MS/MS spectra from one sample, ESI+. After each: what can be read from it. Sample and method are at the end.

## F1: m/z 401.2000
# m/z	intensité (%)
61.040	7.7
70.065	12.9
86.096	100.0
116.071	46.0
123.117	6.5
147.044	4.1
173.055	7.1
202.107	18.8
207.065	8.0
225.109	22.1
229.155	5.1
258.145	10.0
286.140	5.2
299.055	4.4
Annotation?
C17H29N4O7+; most likely C17H28N4O7 as [M+H]+. No structure assigned. Likely class: Carboxylic acids and derivatives. Confidence 0.98. Elutes at 2.0 min.
Assigned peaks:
  286.140 C12H20N3O5+
  258.145 C11H20N3O4+
  229.155 C11H21N2O3+
  225.109 C7H17N2O6+
  207.065 C11H11O4+
  202.107 C9H16NO4+
  173.055 C6H9N2O4+
  147.044 C9H7O2+
  123.117 C9H15+
  116.071 C5H10NO2+
  86.096 C5H12N+
  70.065 C4H8N+

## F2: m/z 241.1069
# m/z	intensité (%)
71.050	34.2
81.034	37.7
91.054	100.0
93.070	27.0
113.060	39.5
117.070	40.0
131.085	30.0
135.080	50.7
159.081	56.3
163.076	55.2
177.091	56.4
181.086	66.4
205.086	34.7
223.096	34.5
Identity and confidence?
The ion is best explained as C12H17O5+. Elutes at 2.1 min.
Assigned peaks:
  223.096 C12H15O4+ (H2O lost)
  205.086 C12H13O3+ (2 H2O lost)
  181.086 C10H13O3+ (C2H4O2 lost)
  177.091 C11H13O2+ (CH2O2 + H2O lost)
  163.076 C10H11O2+ (C2H6O3 lost)
  159.081 C11H11O+ (CH6O4 lost)
  135.080 C9H11O+
  131.085 C10H11+
  117.070 C9H9+
  113.060 C6H9O2+
  93.070 C7H9+
  91.054 C7H7+
  81.034 C5H5O+
  71.050 C4H7O+

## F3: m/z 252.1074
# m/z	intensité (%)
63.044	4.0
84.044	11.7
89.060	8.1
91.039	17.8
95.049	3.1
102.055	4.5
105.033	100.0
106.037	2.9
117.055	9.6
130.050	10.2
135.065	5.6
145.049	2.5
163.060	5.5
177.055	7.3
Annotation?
Ion formula C9H18NO7+; adduct and structure open. Confidence 0.94. Elutes at 2.1 min.
Assigned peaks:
  163.060 C6H11O5+ (C3H7NO2 lost)
  135.065 C5H11O4+
  130.050 C5H8NO3+
  117.055 C5H9O3+
  105.033 C7H5O+
  102.055 C4H8NO2+
  91.039 C3H7O3+
  89.060 C4H9O2+
  84.044 C4H6NO+
  63.044 C2H7O2+

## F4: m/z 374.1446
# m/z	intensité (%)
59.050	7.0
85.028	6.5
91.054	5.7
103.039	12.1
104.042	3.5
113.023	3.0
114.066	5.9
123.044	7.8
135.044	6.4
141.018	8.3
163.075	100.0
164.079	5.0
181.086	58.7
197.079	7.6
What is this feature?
C16H24NO9+; most likely C16H20O9 as [M+NH4]+. No structure assigned. Likely class: Organooxygen compounds. Confidence 0.98. Elutes at 2.2 min.
Assigned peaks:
  181.086 C10H13O3+
  163.075 C10H11O2+
  141.018 C6H5O4+
  135.044 C8H7O2+
  123.044 C7H7O2+
  103.039 C4H7O3+
  91.054 C7H7+
  85.028 C4H5O2+
  59.050 C3H7O+

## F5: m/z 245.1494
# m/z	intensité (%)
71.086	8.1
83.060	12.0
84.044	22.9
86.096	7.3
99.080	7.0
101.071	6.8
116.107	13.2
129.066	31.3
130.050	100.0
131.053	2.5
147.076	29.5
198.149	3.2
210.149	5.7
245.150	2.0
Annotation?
[M+H]+ of C11H20N2O4; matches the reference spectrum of CCCCCC(=O)NC(CCC(N)=O)C(=O)O. Elutes at 2.2 min.
Assigned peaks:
  245.150 C11H21N2O4+ (precursor)
  147.076 C5H11N2O3+ (C6H10O lost)
  130.050 C5H8NO3+
  129.066 C5H9N2O2+
  116.107 C6H14NO+
  101.071 C4H9N2O+
  99.080 C6H11O+
  84.044 C4H6NO+
  83.060 C4H7N2+
  71.086 C5H11+

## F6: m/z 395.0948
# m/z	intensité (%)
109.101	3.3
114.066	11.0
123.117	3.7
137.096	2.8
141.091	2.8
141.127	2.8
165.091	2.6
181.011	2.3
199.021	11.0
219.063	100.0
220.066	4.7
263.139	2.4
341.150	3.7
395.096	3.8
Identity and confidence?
C16H20NaO10+; most likely C16H20O10 as [M+Na]+. No structure assigned. Likely class: Organooxygen compounds. Confidence 0.96. Elutes at 2.3 min.
Assigned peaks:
  395.096 C16H20NaO10+ (precursor)
  219.063 C10H12NaO4+
  199.021 C6H8NaO6+

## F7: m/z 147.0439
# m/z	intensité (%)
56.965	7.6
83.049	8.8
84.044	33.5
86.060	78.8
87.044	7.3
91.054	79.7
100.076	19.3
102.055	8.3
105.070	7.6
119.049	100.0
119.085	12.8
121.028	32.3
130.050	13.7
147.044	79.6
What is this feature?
Ion formula C9H7O2+; adduct and structure open. Confidence 1.00. Elutes at 2.4 min.
Assigned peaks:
  147.044 C9H7O2+ (precursor)
  121.028 C7H5O2+ (C2H2 lost)
  119.049 C8H7O+ (CO lost)
  91.054 C7H7+ (C2O2 lost)

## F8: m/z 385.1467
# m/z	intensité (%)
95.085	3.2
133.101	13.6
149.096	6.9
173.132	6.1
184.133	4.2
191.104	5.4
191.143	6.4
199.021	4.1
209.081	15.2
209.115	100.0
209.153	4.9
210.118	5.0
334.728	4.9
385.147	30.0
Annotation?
C16H26NaO9+; most likely C16H26O9 as [M+Na]+. No structure assigned. Confidence 0.90. Elutes at 2.4 min.
Assigned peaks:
  385.147 C16H26NaO9+ (precursor)
  209.153 C13H21O2+
  209.115 C10H18NaO3+
  209.081 C11H13O4+
  199.021 C6H8NaO6+
  191.143 C13H19O+
  191.104 C10H16NaO2+
  173.132 C13H17+
  149.096 C10H13O+
  133.101 C10H13+

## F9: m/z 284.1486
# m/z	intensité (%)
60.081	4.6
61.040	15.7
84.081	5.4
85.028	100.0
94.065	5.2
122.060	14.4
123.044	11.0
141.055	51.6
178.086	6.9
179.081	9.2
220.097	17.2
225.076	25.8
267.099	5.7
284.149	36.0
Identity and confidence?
Ion formula C14H22NO5+; adduct and structure open. Another ion of the same compound would help confirm this. Confidence 0.93. Elutes at 2.4 min.
Assigned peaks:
  284.149 C14H22NO5+ (precursor)
  225.076 C11H13O5+ (C3H9N lost)
  220.097 C12H14NO3+ (C2H8O2 lost)
  178.086 C10H12NO2+
  141.055 C7H9O3+
  123.044 C7H7O2+
  122.060 C7H8NO+
  94.065 C6H8N+
  85.028 C4H5O2+
  84.081 C5H10N+
  60.081 C3H10N+

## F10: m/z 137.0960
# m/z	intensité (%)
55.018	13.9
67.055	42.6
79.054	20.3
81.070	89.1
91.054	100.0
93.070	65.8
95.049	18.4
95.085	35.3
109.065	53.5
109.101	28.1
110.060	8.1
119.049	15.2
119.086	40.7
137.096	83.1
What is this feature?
Ion formula C9H13O+; adduct and structure open. Confidence 1.00. Elutes at 2.4 min.
Assigned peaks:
  137.096 C9H13O+ (precursor)
  119.086 C9H11+ (H2O lost)
  109.101 C8H13+ (CO lost)
  109.065 C7H9O+ (C2H4 lost)
  95.085 C7H11+ (C2H2O lost)
  95.049 C6H7O+ (C3H6 lost)
  93.070 C7H9+ (C2H4O lost)
  91.054 C7H7+ (C2H6O lost)
  81.070 C6H9+ (C3H4O lost)
  79.054 C6H7+ (C3H6O lost)
  67.055 C5H7+ (C4H6O lost)
  55.018 C3H3O+ (C6H10 lost)

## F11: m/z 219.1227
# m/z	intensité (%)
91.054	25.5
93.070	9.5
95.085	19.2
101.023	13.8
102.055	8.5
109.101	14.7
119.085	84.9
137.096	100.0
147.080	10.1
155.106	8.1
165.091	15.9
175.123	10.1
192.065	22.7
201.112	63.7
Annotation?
C10H19O5+; most likely C10H18O5 as [M+H]+. No structure assigned. Likely class: Hydroxy acids and derivatives. Confidence 0.99. Elutes at 2.4 min.
Assigned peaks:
  201.112 C10H17O4+ (H2O lost)
  165.091 C10H13O2+ (3 H2O lost)
  155.106 C9H15O2+ (CH2O2 + H2O lost)
  147.080 C10H11O+ (H8O4 lost)
  137.096 C9H13O+ (CH6O4 lost)
  119.085 C9H11+
  109.101 C8H13+
  101.023 C4H5O3+
  95.085 C7H11+
  93.070 C7H9+
  91.054 C7H7+

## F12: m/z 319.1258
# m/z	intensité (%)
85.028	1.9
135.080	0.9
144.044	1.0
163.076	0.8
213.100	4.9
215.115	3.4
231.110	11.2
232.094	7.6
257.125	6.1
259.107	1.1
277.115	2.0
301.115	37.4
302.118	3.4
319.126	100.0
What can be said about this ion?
C14H20N2NaO5+; most likely C14H20N2O5 as [M+Na]+. No structure assigned. Confidence 0.95. Elutes at 2.4 min.
Assigned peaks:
  319.126 C14H20N2NaO5+ (precursor)
  301.115 C14H18N2NaO4+ (H2O lost)
  277.115 C12H18N2NaO4+ (C2H2O lost)
  257.125 C13H18N2NaO2+ (CH2O3 lost)
  232.094 C11H15NNaO3+ (C3H5NO2 lost)
  231.110 C11H16N2NaO2+ (C3H4O3 lost)
  215.115 C11H16N2NaO+
  213.100 C11H14N2NaO+
  85.028 C4H5O2+
Structure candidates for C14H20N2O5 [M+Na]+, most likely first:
  20% CC(=O)NC(CCCCn1c(C=O)ccc1CO)C(=O)O (in silico)
  7% CC=CC1CC(C(=O)O)N2C(=O)CC(O)C(NC(C)=O)C12
  73% not listed

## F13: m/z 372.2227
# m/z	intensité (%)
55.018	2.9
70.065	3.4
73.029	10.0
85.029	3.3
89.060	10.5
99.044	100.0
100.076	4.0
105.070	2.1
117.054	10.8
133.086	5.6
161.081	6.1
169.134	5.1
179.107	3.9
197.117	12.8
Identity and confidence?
C15H34NO9+; most likely C15H30O9 as [M+NH4]+. No structure assigned. Likely class: Carboxylic acids and derivatives. Confidence 0.96. Elutes at 2.5 min.
Assigned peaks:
  197.117 C11H17O3+
  161.081 C7H13O4+
  133.086 C6H13O3+
  117.054 C5H9O3+
  99.044 C5H7O2+
  89.060 C4H9O2+
  73.029 C3H5O2+
Structure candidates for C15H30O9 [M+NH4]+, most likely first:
  30% O=C(O)CCOCCOCCOCCOCCOCCOCCO
  8% O=C(CCOCCOCCOCCO)OCCOCCOCCO (in silico)
  62% not listed

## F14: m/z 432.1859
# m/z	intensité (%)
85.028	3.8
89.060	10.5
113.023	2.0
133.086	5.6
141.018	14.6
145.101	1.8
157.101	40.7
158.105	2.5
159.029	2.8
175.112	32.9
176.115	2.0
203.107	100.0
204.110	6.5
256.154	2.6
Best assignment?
C19H30NO10+; most likely C19H26O10 as [M+NH4]+. No structure assigned. Confidence 0.98. Elutes at 2.6 min.
Assigned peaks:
  203.107 C13H15O2+
  175.112 C12H15O+
  157.101 C12H13+
  141.018 C6H5O4+
  133.086 C6H13O3+
  89.060 C4H9O2+

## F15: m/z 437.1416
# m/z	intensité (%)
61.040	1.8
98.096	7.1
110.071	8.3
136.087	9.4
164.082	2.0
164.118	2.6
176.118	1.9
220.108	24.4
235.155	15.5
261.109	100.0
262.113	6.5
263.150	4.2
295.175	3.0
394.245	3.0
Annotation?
C19H26NaO10+; most likely C19H26O10 as [M+Na]+. No structure assigned. Another ion of the same compound would help confirm this. Confidence 0.91. Elutes at 2.6 min.
Assigned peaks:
  263.150 C12H23O6+
  261.109 C13H18NaO4+

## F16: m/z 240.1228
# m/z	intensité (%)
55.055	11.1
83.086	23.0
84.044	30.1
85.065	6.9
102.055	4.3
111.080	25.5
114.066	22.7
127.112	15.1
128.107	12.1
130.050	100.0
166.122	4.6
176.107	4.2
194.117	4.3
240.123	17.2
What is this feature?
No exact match. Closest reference: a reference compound, CCCCC=CC(=O)NC(CCC(N)=O)C(=O)O ([M+H]+ 257.1496), shifted by -17.0265 (-H3N). That gives C12H18NO4+. Treat the relationship as a lead only. Elutes at 2.6 min.
Assigned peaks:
  240.123 C12H18NO4+ (precursor)
  194.117 C11H16NO2+ (CH2O2 lost)
  166.122 C10H16NO+ (C2H2O3 lost)
  130.050 C5H8NO3+
  128.107 C7H14NO+
  111.080 C7H11O+
  102.055 C4H8NO2+
  84.044 C4H6NO+
  83.086 C6H11+
  55.055 C4H7+

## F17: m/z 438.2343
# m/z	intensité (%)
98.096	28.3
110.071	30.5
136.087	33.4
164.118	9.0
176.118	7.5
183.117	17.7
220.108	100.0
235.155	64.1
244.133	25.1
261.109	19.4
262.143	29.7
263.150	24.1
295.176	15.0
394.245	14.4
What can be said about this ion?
C20H32N5O6+; most likely C10H14N2O3 as [2M+NH4]+. No structure assigned. Likely class: Carboxylic acids and derivatives. Another ion of the same compound would help confirm this. Confidence 0.90. Elutes at 2.6 min.
Assigned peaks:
  394.245 C19H32N5O4+ (CO2 lost)
  295.176 C14H23N4O3+
  262.143 C15H20NO3+
  244.133 C15H18NO2+
  235.155 C12H19N4O+
  220.108 C11H14N3O2+
  183.117 C14H15+
  176.118 C10H14N3+
  164.118 C9H14N3+
  136.087 C7H10N3+
  110.071 C5H8N3+
  98.096 C6H12N+

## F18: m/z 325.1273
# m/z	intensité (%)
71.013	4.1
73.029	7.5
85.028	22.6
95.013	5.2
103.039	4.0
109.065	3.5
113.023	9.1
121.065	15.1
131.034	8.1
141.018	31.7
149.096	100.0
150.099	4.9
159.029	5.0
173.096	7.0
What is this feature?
Ion formula C16H21O7+; adduct and structure open. Likely class: Organooxygen compounds. Confidence 0.99. Elutes at 2.6 min.
Assigned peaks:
  173.096 C12H13O+
  159.029 C6H7O5+
  149.096 C10H13O+
  141.018 C6H5O4+
  131.034 C5H7O4+
  121.065 C8H9O+
  113.023 C5H5O3+
  95.013 C5H3O2+
  85.028 C4H5O2+
  73.029 C3H5O2+
  71.013 C3H3O2+

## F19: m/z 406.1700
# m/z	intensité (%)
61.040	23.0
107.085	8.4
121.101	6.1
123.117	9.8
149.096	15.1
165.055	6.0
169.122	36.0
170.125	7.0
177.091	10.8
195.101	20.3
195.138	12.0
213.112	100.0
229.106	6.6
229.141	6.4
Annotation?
C17H28NO10+; most likely C17H24O10 as [M+NH4]+. No structure assigned. Confidence 0.96. Elutes at 2.6 min.
Assigned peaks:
  213.112 C11H17O4+
  195.138 C12H19O2+
  195.101 C11H15O3+
  177.091 C11H13O2+
  169.122 C10H17O2+
  165.055 C9H9O3+
  149.096 C10H13O+
  123.117 C9H15+
  121.101 C9H13+
  107.085 C8H11+

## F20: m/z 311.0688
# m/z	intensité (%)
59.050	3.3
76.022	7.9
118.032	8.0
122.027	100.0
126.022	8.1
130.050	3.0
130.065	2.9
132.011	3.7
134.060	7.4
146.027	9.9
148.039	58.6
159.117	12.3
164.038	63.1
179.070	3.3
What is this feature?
C13H15N2O5S+; most likely C13H14N2O5S as [M+H]+. No structure assigned. Likely class: Carboxylic acids and derivatives. Confidence 0.97. Elutes at 2.8 min.
Assigned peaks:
  164.038 C5H10NO3S+
  159.117 C12H15+
  148.039 C8H6NO2+
  146.027 C5H8NO2S+
  134.060 C8H8NO+
  126.022 C2H8NO3S+
  122.027 C3H8NO2S+
  118.032 C4H8NOS+
  76.022 C2H6NS+

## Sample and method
Sample origin: Homo sapiens
Mass spectrometer: Q Exactive
Preparation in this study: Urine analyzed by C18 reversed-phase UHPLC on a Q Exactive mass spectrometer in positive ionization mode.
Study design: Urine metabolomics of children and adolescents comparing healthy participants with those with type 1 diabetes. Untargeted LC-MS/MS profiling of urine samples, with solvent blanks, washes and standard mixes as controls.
Sample: clinical group: healthy; method: C18 RP-UHPLC positive mode, Q Exactive; material: urine
Title: SEED Grants - - Urine
